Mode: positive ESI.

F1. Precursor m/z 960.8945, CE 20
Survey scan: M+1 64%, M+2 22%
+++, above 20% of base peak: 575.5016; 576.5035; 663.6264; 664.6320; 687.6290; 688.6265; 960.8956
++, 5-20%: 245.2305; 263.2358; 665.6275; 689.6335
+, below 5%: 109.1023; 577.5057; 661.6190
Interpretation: Composition C61H118NO6+; not identified further. Likely class: Glycerolipids. Retention time: 651 s.
Peak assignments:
  m/z 960.8956 C61H118NO6+ (precursor)
  m/z 688.6265 C44H82NO4+
  m/z 687.6290 C45H83O4+
  m/z 663.6264 C43H83O4+
  m/z 575.5016 C37H67O4+
  m/z 263.2358 C18H31O+
  m/z 109.1023 C8H13+

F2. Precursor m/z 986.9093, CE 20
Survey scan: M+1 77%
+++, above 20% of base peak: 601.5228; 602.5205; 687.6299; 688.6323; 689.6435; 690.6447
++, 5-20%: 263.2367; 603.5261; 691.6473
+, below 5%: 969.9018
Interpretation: Composition C63H120NO6+; not identified further. Likely class: Glycerolipids. Retention time: 650 s.
Peak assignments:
  m/z 689.6435 C45H85O4+
  m/z 687.6299 C45H83O4+
  m/z 601.5228 C39H69O4+
  m/z 263.2367 C18H31O+

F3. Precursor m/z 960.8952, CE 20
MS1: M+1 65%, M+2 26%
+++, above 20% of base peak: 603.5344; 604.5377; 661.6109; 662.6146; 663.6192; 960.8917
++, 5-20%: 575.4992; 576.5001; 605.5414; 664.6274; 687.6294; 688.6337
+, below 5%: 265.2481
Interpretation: Composition C61H118NO6+; not identified further. Likely class: Glycerolipids. Retention time: 644 s.
Peak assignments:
  m/z 960.8917 C61H118NO6+ (precursor)
  m/z 687.6294 C45H83O4+
  m/z 664.6274 C42H82NO4+
  m/z 661.6109 C43H81O4+
  m/z 603.5344 C39H71O4+
  m/z 576.5001 C36H66NO4+
  m/z 575.4992 C37H67O4+

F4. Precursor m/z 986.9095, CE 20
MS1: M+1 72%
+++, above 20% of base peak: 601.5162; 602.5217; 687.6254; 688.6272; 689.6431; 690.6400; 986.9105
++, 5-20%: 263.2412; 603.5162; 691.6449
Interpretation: Composition C63H120NO6+; not identified further. Likely class: Glycerolipids. Retention time: 651 s.
Peak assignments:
  m/z 986.9105 C63H120NO6+ (precursor)
  m/z 690.6400 C44H84NO4+
  m/z 689.6431 C45H85O4+
  m/z 688.6272 C44H82NO4+
  m/z 687.6254 C45H83O4+
  m/z 601.5162 C39H69O4+

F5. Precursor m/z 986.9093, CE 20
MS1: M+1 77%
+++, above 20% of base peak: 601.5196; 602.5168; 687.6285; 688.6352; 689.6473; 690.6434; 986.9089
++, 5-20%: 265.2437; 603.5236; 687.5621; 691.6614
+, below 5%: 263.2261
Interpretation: Composition C63H120NO6+; not identified further. Likely class: Glycerolipids. Retention time: 649 s.
Peak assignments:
  m/z 986.9089 C63H120NO6+ (precursor)
  m/z 691.6614 C45H87O4+
  m/z 690.6434 C44H84NO4+
  m/z 689.6473 C45H85O4+
  m/z 687.6285 C45H83O4+
  m/z 602.5168 C38H68NO4+
  m/z 601.5196 C39H69O4+

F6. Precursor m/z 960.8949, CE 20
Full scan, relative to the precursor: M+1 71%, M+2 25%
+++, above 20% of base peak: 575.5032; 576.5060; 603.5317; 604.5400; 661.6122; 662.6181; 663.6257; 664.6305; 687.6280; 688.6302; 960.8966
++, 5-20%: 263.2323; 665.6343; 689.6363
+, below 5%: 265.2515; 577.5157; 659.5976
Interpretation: Lipid: TG 58:2 (C61H114O6, [M+NH4]+). Retention time: 646 s.
Peak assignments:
  m/z 960.8966 C61H118NO6+ (precursor)
  m/z 687.6280 C45H83O4+
  m/z 663.6257 C43H83O4+
  m/z 661.6122 C43H81O4+
  m/z 659.5976 C43H79O4+
  m/z 603.5317 C39H71O4+
  m/z 577.5157 C37H69O4+
  m/z 575.5032 C37H67O4+
  m/z 265.2515 C18H33O+

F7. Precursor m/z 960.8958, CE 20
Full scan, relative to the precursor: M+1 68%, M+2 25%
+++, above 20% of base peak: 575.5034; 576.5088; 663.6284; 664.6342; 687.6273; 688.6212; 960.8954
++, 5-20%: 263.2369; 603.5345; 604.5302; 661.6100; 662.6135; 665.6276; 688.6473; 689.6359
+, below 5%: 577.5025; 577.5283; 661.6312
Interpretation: Composition C61H118NO6+; not identified further. Likely class: Glycerolipids. Retention time: 649 s.
Peak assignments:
  m/z 960.8954 C61H118NO6+ (precursor)
  m/z 688.6473 C41H86NO6+
  m/z 688.6212 C44H82NO4+
  m/z 687.6273 C45H83O4+
  m/z 663.6284 C43H83O4+
  m/z 662.6135 C42H80NO4+
  m/z 661.6100 C43H81O4+
  m/z 604.5302 C38H70NO4+
  m/z 603.5345 C39H71O4+
  m/z 575.5034 C37H67O4+
  m/z 263.2369 C18H31O+

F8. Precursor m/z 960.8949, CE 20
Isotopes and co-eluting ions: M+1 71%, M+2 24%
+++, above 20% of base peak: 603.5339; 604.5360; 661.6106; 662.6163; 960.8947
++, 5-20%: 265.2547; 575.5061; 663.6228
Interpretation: triacylglycerol; TG 58:2; C61H114O6; [M+NH4]+. Retention time: 644 s.
Peak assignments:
  m/z 960.8947 C61H118NO6+ (precursor)
  m/z 661.6106 C43H81O4+
  m/z 603.5339 C39H71O4+
  m/z 575.5061 C37H67O4+
  m/z 265.2547 C18H33O+

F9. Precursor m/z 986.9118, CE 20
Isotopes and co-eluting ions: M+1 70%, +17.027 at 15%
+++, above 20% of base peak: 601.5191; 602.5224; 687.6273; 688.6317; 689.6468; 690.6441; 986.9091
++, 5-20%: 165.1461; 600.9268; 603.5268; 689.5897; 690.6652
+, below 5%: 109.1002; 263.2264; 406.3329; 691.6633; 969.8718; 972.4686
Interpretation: Composition C63H120NO6+; not identified further. Likely class: Glycerolipids. Retention time: 648 s.
Peak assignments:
  m/z 986.9091 C63H120NO6+ (precursor)
  m/z 691.6633 C45H87O4+
  m/z 690.6441 C44H84NO4+
  m/z 689.6468 C45H85O4+
  m/z 687.6273 C45H83O4+
  m/z 601.5191 C39H69O4+
  m/z 406.3329 C25H44NO3+
  m/z 109.1002 C8H13+

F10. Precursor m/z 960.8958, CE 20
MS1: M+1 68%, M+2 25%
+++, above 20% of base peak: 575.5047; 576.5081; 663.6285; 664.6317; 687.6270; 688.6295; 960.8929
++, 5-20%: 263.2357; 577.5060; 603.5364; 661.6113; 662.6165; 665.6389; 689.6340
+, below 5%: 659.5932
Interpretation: Composition C61H118NO6+; not identified further. Likely class: Glycerolipids. Retention time: 648 s.
Peak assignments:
  m/z 960.8929 C61H118NO6+ (precursor)
  m/z 687.6270 C45H83O4+
  m/z 665.6389 C43H85O4+
  m/z 663.6285 C43H83O4+
  m/z 661.6113 C43H81O4+
  m/z 659.5932 C43H79O4+
  m/z 603.5364 C39H71O4+
  m/z 575.5047 C37H67O4+
  m/z 263.2357 C18H31O+

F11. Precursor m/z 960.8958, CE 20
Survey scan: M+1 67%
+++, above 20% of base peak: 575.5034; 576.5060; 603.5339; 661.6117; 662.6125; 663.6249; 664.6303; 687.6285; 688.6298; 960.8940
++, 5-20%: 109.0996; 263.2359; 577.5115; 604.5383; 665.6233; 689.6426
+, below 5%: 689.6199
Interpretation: Composition C61H118NO6+; not identified further. Likely class: Glycerolipids. Retention time: 648 s.
Peak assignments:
  m/z 960.8940 C61H118NO6+ (precursor)
  m/z 689.6426 C45H85O4+
  m/z 687.6285 C45H83O4+
  m/z 663.6249 C43H83O4+
  m/z 661.6117 C43H81O4+
  m/z 603.5339 C39H71O4+
  m/z 575.5034 C37H67O4+
  m/z 263.2359 C18H31O+

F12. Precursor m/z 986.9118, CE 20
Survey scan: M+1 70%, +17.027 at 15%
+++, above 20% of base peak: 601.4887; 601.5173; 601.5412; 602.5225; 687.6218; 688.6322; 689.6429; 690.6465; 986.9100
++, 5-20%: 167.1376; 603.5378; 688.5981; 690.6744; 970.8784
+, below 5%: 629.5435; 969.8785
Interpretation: Composition C63H120NO6+; not identified further. Likely class: Glycerolipids. Retention time: 647 s.
Peak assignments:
  m/z 986.9100 C63H120NO6+ (precursor)
  m/z 970.8784 C62H116NO6+ (loss of CH4)
  m/z 969.8785 C63H117O6+ (loss of NH3)
  m/z 690.6744 C45H88NO3+
  m/z 689.6429 C45H85O4+
  m/z 603.5378 C39H71O4+
  m/z 601.5412 C36H73O6+
  m/z 601.5173 C39H69O4+

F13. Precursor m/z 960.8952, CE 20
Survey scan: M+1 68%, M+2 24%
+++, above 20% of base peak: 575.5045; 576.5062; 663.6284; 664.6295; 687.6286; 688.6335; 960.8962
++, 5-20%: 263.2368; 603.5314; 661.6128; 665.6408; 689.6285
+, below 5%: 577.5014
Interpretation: Composition C61H118NO6+; not identified further. Likely class: Glycerolipids. Retention time: 649 s.
Peak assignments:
  m/z 960.8962 C61H118NO6+ (precursor)
  m/z 687.6286 C45H83O4+
  m/z 665.6408 C43H85O4+
  m/z 664.6295 C42H82NO4+
  m/z 663.6284 C43H83O4+
  m/z 661.6128 C43H81O4+
  m/z 603.5314 C39H71O4+
  m/z 575.5045 C37H67O4+
  m/z 263.2368 C18H31O+

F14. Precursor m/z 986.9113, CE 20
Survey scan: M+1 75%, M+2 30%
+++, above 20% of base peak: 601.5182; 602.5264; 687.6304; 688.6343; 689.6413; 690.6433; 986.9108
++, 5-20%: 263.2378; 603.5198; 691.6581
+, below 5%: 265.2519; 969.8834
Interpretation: Composition C63H120NO6+; not identified further. Likely class: Glycerolipids. Retention time: 650 s.
Peak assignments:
  m/z 986.9108 C63H120NO6+ (precursor)
  m/z 969.8834 C63H117O6+ (loss of NH3)
  m/z 691.6581 C45H87O4+
  m/z 689.6413 C45H85O4+
  m/z 687.6304 C45H83O4+
  m/z 601.5182 C39H69O4+
  m/z 265.2519 C18H33O+
  m/z 263.2378 C18H31O+

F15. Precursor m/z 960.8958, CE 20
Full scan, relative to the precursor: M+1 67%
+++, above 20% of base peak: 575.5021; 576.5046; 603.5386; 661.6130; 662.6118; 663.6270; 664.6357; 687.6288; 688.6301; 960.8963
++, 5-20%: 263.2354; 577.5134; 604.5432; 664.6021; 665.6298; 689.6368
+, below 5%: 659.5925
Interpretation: Composition C61H118NO6+; not identified further. Likely class: Glycerolipids. Retention time: 647 s.
Peak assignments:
  m/z 960.8963 C61H118NO6+ (precursor)
  m/z 687.6288 C45H83O4+
  m/z 663.6270 C43H83O4+
  m/z 662.6118 C42H80NO4+
  m/z 661.6130 C43H81O4+
  m/z 659.5925 C43H79O4+
  m/z 603.5386 C39H71O4+
  m/z 575.5021 C37H67O4+
  m/z 263.2354 C18H31O+

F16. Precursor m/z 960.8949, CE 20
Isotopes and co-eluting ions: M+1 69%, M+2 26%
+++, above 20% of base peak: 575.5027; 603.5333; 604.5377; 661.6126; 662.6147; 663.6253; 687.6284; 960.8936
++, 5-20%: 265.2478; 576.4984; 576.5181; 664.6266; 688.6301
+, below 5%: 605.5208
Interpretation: Lipid: TG 58:2 (C61H114O6, [M+NH4]+). Retention time: 645 s.
Peak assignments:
  m/z 960.8936 C61H118NO6+ (precursor)
  m/z 687.6284 C45H83O4+
  m/z 663.6253 C43H83O4+
  m/z 661.6126 C43H81O4+
  m/z 603.5333 C39H71O4+
  m/z 576.5181 C33H70NO6+
  m/z 576.4984 C36H66NO4+
  m/z 575.5027 C37H67O4+

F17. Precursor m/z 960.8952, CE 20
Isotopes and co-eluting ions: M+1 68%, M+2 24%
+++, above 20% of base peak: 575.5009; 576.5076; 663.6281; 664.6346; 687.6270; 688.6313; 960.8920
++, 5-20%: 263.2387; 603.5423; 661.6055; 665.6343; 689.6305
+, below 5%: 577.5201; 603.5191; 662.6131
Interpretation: Lipid: TG 58:2 (C61H114O6, [M+NH4]+). Retention time: 649 s.
Peak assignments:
  m/z 960.8920 C61H118NO6+ (precursor)
  m/z 687.6270 C45H83O4+
  m/z 663.6281 C43H83O4+
  m/z 662.6131 C42H80NO4+
  m/z 577.5201 C37H69O4+
  m/z 575.5009 C37H67O4+
  m/z 263.2387 C18H31O+

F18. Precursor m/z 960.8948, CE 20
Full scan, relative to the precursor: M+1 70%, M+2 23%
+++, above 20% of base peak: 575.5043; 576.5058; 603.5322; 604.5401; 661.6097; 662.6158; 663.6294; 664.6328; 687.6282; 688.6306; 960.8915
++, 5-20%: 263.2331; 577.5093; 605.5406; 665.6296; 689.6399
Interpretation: Lipid: TG 58:2 (C61H114O6, [M+NH4]+). Only the total of carbons and double bonds is known. Retention time: 646 s.
Peak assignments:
  m/z 960.8915 C61H118NO6+ (precursor)
  m/z 689.6399 C45H85O4+
  m/z 687.6282 C45H83O4+
  m/z 663.6294 C43H83O4+
  m/z 661.6097 C43H81O4+
  m/z 603.5322 C39H71O4+
  m/z 575.5043 C37H67O4+

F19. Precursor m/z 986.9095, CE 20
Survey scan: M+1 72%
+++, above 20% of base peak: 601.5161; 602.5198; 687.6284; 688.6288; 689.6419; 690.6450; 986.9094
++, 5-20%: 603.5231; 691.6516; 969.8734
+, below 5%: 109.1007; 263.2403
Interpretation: Composition C63H120NO6+; not identified further. Likely class: Glycerolipids. Retention time: 651 s.
Peak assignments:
  m/z 986.9094 C63H120NO6+ (precursor)
  m/z 689.6419 C45H85O4+
  m/z 688.6288 C44H82NO4+
  m/z 687.6284 C45H83O4+
  m/z 601.5161 C39H69O4+
  m/z 109.1007 C8H13+

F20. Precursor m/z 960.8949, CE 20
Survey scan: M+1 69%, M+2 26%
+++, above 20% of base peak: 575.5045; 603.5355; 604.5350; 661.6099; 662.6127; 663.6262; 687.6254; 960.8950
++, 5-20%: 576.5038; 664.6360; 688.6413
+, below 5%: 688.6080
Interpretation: Composition C61H118NO6+; not identified further. Likely class: Glycerolipids. Retention time: 645 s.
Peak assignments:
  m/z 960.8950 C61H118NO6+ (precursor)
  m/z 688.6413 C41H86NO6+
  m/z 687.6254 C45H83O4+
  m/z 663.6262 C43H83O4+
  m/z 661.6099 C43H81O4+
  m/z 604.5350 C38H70NO4+
  m/z 603.5355 C39H71O4+
  m/z 575.5045 C37H67O4+

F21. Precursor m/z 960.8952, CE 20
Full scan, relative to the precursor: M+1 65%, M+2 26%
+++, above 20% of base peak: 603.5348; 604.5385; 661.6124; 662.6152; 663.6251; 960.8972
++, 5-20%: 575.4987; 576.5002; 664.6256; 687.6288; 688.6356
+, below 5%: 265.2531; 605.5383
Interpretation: Level 3: TG 58:2 | C61H114O6 | [M+NH4]+. Retention time: 644 s.
Peak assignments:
  m/z 960.8972 C61H118NO6+ (precursor)
  m/z 687.6288 C45H83O4+
  m/z 663.6251 C43H83O4+
  m/z 661.6124 C43H81O4+
  m/z 603.5348 C39H71O4+
  m/z 575.4987 C37H67O4+
  m/z 265.2531 C18H33O+

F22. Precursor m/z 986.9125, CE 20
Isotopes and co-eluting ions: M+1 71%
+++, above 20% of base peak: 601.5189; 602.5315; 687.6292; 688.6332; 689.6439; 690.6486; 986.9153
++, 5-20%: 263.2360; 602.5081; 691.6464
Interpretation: Composition C63H120NO6+; not identified further. Likely class: Glycerolipids. Retention time: 648 s.
Peak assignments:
  m/z 986.9153 C63H120NO6+ (precursor)
  m/z 689.6439 C45H85O4+
  m/z 687.6292 C45H83O4+
  m/z 602.5315 C35H72NO6+
  m/z 601.5189 C39H69O4+
  m/z 263.2360 C18H31O+

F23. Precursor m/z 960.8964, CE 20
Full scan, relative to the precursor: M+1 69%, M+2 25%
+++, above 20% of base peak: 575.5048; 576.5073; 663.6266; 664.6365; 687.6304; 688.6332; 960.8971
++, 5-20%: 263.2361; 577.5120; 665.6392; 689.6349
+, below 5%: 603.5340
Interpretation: Level 3: TG 58:2 | C61H114O6 | [M+NH4]+. Retention time: 650 s.
Peak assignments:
  m/z 960.8971 C61H118NO6+ (precursor)
  m/z 687.6304 C45H83O4+
  m/z 663.6266 C43H83O4+
  m/z 603.5340 C39H71O4+
  m/z 575.5048 C37H67O4+
  m/z 263.2361 C18H31O+

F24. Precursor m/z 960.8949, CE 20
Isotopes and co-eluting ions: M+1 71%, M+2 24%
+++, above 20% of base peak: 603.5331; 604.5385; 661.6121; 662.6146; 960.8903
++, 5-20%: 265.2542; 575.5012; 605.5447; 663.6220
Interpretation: Lipid: TG 58:2 (C61H114O6, [M+NH4]+). Retention time: 643 s.
Peak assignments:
  m/z 960.8903 C61H118NO6+ (precursor)
  m/z 661.6121 C43H81O4+
  m/z 603.5331 C39H71O4+
  m/z 575.5012 C37H67O4+
  m/z 265.2542 C18H33O+

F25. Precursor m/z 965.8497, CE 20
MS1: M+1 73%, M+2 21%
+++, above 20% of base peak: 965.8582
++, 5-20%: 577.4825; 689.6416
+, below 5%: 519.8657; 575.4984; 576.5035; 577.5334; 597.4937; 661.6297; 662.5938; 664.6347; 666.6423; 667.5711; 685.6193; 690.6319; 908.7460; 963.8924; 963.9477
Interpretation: Best ion formula, uncertain: C61H114NaO6+. Retention time: 647 s.
Peak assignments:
  m/z 965.8582 C61H114NaO6+ (precursor)
  m/z 661.6297 C45H82NaO+
  m/z 577.5334 C39H70NaO+
  m/z 575.4984 C35H68NaO4+

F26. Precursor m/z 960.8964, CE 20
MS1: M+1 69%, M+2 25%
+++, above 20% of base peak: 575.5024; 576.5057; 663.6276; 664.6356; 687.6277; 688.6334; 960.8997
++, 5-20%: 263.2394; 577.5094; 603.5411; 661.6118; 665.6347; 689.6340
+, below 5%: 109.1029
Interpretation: [M+NH4]+ of TG 58:2, C61H114O6 (rule-based lipid annotation). Retention time: 650 s.
Peak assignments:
  m/z 960.8997 C61H118NO6+ (precursor)
  m/z 687.6277 C45H83O4+
  m/z 663.6276 C43H83O4+
  m/z 661.6118 C43H81O4+
  m/z 575.5024 C37H67O4+

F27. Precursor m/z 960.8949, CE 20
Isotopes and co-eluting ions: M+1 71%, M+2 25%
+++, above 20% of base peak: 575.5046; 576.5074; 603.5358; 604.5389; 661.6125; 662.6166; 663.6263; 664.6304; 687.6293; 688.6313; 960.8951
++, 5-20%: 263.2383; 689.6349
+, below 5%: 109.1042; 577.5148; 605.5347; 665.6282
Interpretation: Lipid: TG 58:2 (C61H114O6, [M+NH4]+). Retention time: 646 s.
Peak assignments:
  m/z 960.8951 C61H118NO6+ (precursor)
  m/z 687.6293 C45H83O4+
  m/z 663.6263 C43H83O4+
  m/z 661.6125 C43H81O4+
  m/z 603.5358 C39H71O4+
  m/z 577.5148 C37H69O4+
  m/z 575.5046 C37H67O4+
  m/z 263.2383 C18H31O+

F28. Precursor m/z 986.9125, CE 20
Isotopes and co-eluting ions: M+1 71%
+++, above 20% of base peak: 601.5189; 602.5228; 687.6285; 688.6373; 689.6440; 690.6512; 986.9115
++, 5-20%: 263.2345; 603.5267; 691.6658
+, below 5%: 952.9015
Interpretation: triacylglycerol; TG 60:3; C63H116O6; [M+NH4]+. Only the total of carbons and double bonds is known. Retention time: 649 s.
Peak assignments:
  m/z 986.9115 C63H120NO6+ (precursor)
  m/z 691.6658 C45H87O4+
  m/z 689.6440 C45H85O4+
  m/z 687.6285 C45H83O4+
  m/z 601.5189 C39H69O4+

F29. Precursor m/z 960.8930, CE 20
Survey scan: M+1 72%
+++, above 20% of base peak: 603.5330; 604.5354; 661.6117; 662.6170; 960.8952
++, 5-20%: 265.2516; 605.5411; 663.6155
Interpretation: triacylglycerol; TG 58:2; C61H114O6; [M+NH4]+. Retention time: 643 s.
Peak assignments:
  m/z 960.8952 C61H118NO6+ (precursor)
  m/z 661.6117 C43H81O4+
  m/z 603.5330 C39H71O4+
  m/z 265.2516 C18H33O+

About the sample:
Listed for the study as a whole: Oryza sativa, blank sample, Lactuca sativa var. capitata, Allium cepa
Acquired on: Waters Xevo G2 Q-Tof
Sample: strain: W1185; organism: Oryza glumipatula; tissue: caryopsis; biomaterial provider: National BioResource Project
Data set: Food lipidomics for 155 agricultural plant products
